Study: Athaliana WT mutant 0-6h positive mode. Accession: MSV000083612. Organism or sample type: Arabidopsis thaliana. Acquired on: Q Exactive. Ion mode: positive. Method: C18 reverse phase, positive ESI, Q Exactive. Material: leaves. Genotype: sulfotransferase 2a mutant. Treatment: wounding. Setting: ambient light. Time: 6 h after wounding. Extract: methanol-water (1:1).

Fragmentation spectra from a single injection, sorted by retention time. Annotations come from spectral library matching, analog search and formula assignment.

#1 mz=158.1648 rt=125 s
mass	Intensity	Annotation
72.081	1.00	C4H10N+
84.081	0.74	C5H10N+
70.066	0.69	C4H8N+
89.108	0.40	C4H13N2+
97.008	0.24
98.097	0.17	C6H12N+
125.003	0.16
158.165	0.12	C8H20N3+ (precursor)
58.066	0.10	C3H8N+
111.969	0.06
115.123	0.06	C6H15N2+
78.998	0.06
70.942	0.05
106.992	0.05
86.097	0.05	C5H12N+
112.087	0.04
141.139	0.04
129.979	0.03
Call: Likely formula C8H19N3 ([M+H]+, ion C8H20N3+).
Candidates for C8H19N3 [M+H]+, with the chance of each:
  NCC=CCNCCCCN (in silico) (0.12)
  N'-[3-(aziridin-1-yl)propyl]propane-1,3-diamine, NCCCNCCCN1CC1 (0.07)
  something else (0.81)

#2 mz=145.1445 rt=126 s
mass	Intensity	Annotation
72.081	1.00	C4H10N+
74.072	0.29
122.019	0.15
145.145	0.14	C6H17N4+ (precursor)
57.045	0.11	C2H5N2+
128.118	0.08	C6H14N3+
93.037	0.06
97.008	0.04
75.027	0.04
114.103	0.03
121.966	0.03
60.987	0.02
78.998	0.02
Call: Likely formula C6H16N4 ([M+H]+, ion C6H17N4+). Likely class: Organonitrogen compounds.
Candidates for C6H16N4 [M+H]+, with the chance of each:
  N6-Methylagmatine, CNC(=N)NCCCCN (0.15)
  something else (0.85)

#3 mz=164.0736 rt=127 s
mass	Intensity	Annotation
102.055	1.00	C4H8NO2+ (*CCC(N)C(=O)O)
56.050	0.82	C3H6N+
74.024	0.26	C2H4NO2+
74.061	0.24	C3H8NO+
84.045	0.08	C4H6NO+
100.025	0.04
118.035	0.03
82.997	0.02
84.960	0.02
Call: Putatively S-methylmethionine (C6H14NO2S, [M]+): C[S+](C)CCC(N)C(=O)O

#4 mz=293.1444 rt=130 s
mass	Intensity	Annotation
84.045	1.00	C4H6NO+
130.050	0.66	C5H8NO3+
147.076	0.42	C5H11N2O3+
56.050	0.05	C3H6N+
101.071	0.04
208.972	0.02
102.055	0.02
Call: The ion is C10H21N4O6+.
Candidates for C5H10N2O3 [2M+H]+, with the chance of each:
  Glutamine, NC(=O)CCC(N)C(=O)O (0.30)
  something else (0.70)

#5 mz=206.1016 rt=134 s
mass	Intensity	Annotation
206.102	1.00	C8H16NO5+ (precursor)
188.092	0.21	C8H14NO4+
60.045	0.19	C2H6NO+
170.081	0.19	C8H12NO3+
80.050	0.18	C5H6N+
122.060	0.16	C7H8NO+
110.060	0.16	C6H8NO+
134.060	0.11	C8H8NO+
55.019	0.08	C3H3O+
152.070	0.08	C8H10NO2+
124.076	0.08	C7H10NO+
84.045	0.07	C4H6NO+
114.055	0.07	C5H8NO2+
146.982	0.07
140.071	0.06	C7H10NO2+
106.065	0.06	C7H8N+
96.081	0.06	C6H10N+
82.066	0.05	C5H8N+
Call: Likely formula C8H15NO5 ([M+H]+, ion C8H16NO5+).
Candidates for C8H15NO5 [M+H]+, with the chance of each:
  Casuarine, OCC1C(O)C(O)C2C(O)C(O)CN12 (0.13)
  uniflorine A, OC1CN2CC(O)C(O)C2C(O)C1O (0.04)
  something else (0.83)

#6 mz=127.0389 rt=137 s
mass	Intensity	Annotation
127.039	1.00	C6H7O3+ (precursor)
81.034	0.86	C5H5O+
69.034	0.79	C4H5O+
109.029	0.73	C6H5O2+
53.039	0.41	C4H5+
81.070	0.21
55.019	0.19	C3H3O+
71.050	0.16	C4H7O+
99.044	0.13	C5H7O2+
85.029	0.12	C4H5O2+
97.029	0.10	C5H5O2+
83.013	0.06	C4H3O2+
79.055	0.06
109.065	0.05
109.076	0.05
86.060	0.05
91.955	0.05
61.074	0.05
Call: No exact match. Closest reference: Monomethyl glutaric acid, COC(=O)CCCC(=O)O ([M+H-H2O]+ 129.0546), shifted by -2.0157 (-H2). That gives C6H7O3+. The link is tentative.

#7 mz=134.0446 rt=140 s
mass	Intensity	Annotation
74.024	1.00	C2H4NO2+
88.040	0.48	C3H6NO2+
88.076	0.08
134.045	0.06	C4H8NO4+ (precursor)
70.066	0.06
116.034	0.05	C4H6NO3+
70.029	0.05	C3H4NO+
107.061	0.04
58.066	0.04
79.055	0.03
93.045	0.02
Call: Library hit: Aspartic acid; C4H7NO4; [M+H]+; NC(CC(=O)O)C(=O)O.

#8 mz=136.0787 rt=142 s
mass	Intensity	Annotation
72.081	1.00	C4H10N+
119.053	0.10	C5H11OS+
70.066	0.08	C4H8N+
136.075	0.08
91.055	0.05
55.055	0.04	C4H7+
101.042	0.04	C5H9S+
108.056	0.04
109.011	0.03
93.058	0.03
95.050	0.02
Call: Likely formula C5H13NOS ([M+H]+, ion C5H14NOS+).
Candidates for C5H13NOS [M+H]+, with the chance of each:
  4-methylsulfinylbutan-1-amine, CS(=O)CCCCN (0.20)
  something else (0.80)

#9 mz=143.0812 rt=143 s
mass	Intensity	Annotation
81.045	1.00	C4H5N2+
95.061	0.45	C5H7N2+
143.081	0.35	C6H11N2O2+ (precursor)
125.071	0.34	C6H9N2O+
83.061	0.03
82.053	0.03
68.050	0.02
99.056	0.02
Call: Likely formula C6H10N2O2 ([M+H]+, ion C6H11N2O2+).

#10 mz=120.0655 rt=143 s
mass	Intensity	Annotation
74.061	1.00	C3H8NO+
56.050	0.75	C3H6N+
102.055	0.17	C4H8NO2+
103.054	0.13
57.034	0.08	C3H5O+
91.055	0.04
120.066	0.03	C4H10NO3+ (precursor)
84.045	0.03
92.058	0.03
102.092	0.03
93.070	0.02
Call: Likely formula C4H9NO3 ([M+H]+, ion C4H10NO3+).
Candidates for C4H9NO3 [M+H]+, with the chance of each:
  threonine, CC(O)C(N)C(=O)O (0.11)
  something else (0.89)

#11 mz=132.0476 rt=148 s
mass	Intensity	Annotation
132.048	1.00	C5H10NOS+ (precursor)
71.991	0.91	C2H2NS+
61.011	0.60	C2H5S+
55.055	0.16	C4H7+
68.050	0.10	C4H6N+
84.081	0.09	C5H10N+
122.019	0.05
58.066	0.03
99.004	0.03
90.055	0.03
86.060	0.02
72.056	0.02
Call: Tentative composition C5H10NOS+. May be an in-source fragment.

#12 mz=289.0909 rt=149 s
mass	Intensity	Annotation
127.039	1.00	C6H7O3+
81.034	0.59	C5H5O+
109.029	0.48	C6H5O2+
97.029	0.47	C5H5O2+
85.029	0.40	C4H5O2+
53.039	0.39	C4H5+
69.034	0.38	C4H5O+
99.044	0.31	C5H7O2+
123.044	0.13	C7H7O2+
55.018	0.13	C3H3O+
95.050	0.13	C6H7O+
111.044	0.12	C6H7O2+
223.060	0.12	C11H11O5+
71.013	0.10	C3H3O2+
199.060	0.10	C9H11O5+
79.055	0.09	C6H7+
71.050	0.09	C4H7O+
151.039	0.08	C8H7O3+
Call: The ion is C12H17O8+.
